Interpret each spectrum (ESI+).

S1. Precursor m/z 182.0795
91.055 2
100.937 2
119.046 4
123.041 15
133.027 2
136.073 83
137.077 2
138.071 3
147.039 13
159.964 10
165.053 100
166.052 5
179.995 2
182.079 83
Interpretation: Neutral formula C9H11NO3 ([M+H]+); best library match Tyrosine, SMILES NC(Cc1ccc(O)cc1)C(=O)O. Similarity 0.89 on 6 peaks. Observed at 0.4 min.
Peak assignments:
91.055 C7H7+
165.053 C9H9O3+
182.079 C9H12NO3+ (precursor)

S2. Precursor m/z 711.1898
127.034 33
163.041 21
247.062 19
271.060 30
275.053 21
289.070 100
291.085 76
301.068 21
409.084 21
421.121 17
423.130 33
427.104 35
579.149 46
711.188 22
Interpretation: Ion C35H35O16+, likely [M+H]+ of C35H34O16; structure open. Likely class: Flavonoids. Observed at 2.1 min.
Structure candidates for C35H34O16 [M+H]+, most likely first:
Oc1cc(O)c2c(c1)OC(c1ccc(O)c(O)c1)C(OC1OCC(O)C(O)C1O)C2c1c(O)cc(O)c2c1OC(c1ccc(O)c(O)c1)C(O)C2 (in silico): 0.09
Oc1cc(O)c2c(c1)OC(c1ccc(O)c(O)c1)C(O)C2c1c(OC2OCC(O)C(O)C2O)cc(O)c2c1OC(c1ccc(O)c(O)c1)C(O)C2: 0.07
something else: 0.84
Peak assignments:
247.062 C6H15O10+
271.060 C15H11O5+
275.053 C14H11O6+
289.070 C15H13O6+
291.085 C15H15O6+
301.068 C16H13O6+
409.084 C11H21O16+
579.149 C30H27O12+
711.188 C35H35O16+ (precursor)

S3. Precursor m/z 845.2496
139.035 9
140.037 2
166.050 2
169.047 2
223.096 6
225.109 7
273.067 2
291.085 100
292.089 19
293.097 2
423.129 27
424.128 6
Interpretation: The ion is C40H45O20+. Observed at 2.1 min.
Structure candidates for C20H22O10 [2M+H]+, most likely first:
Oc1ccc(C2Oc3cc(OC4OCC(O)C(O)C4O)cc(O)c3CC2O)cc1O: 0.30
OCC1OC(Oc2cc(O)c3c(c2)OC(c2ccc(O)c(O)c2)C(O)C3)C(O)C1O: 0.08
something else: 0.62
Peak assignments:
223.096 C12H15O4+
225.109 C12H17O4+
291.085 C15H15O6+

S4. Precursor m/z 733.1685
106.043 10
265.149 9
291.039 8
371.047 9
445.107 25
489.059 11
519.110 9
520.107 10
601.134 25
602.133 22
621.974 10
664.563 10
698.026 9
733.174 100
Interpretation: Ion C35H34NaO16+, likely [M+Na]+ of C35H34O16; structure open. Likely class: Flavonoids. Another ion of the same compound would help confirm this. Observed at 2.1 min.

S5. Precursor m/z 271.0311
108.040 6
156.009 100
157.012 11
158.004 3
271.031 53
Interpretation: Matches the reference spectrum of sulfamethizole. Formula C9H10N4O2S2, ion [M+H]+, structure Cc1nnc(NS(=O)(=O)c2ccc(N)cc2)s1. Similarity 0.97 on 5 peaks. Observed at 2.4 min.

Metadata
Sample origin: Homo sapiens
MS platform: maXis
Material: feces
Clinical group: healthy
Data set: DrugMetabolism
Keywords: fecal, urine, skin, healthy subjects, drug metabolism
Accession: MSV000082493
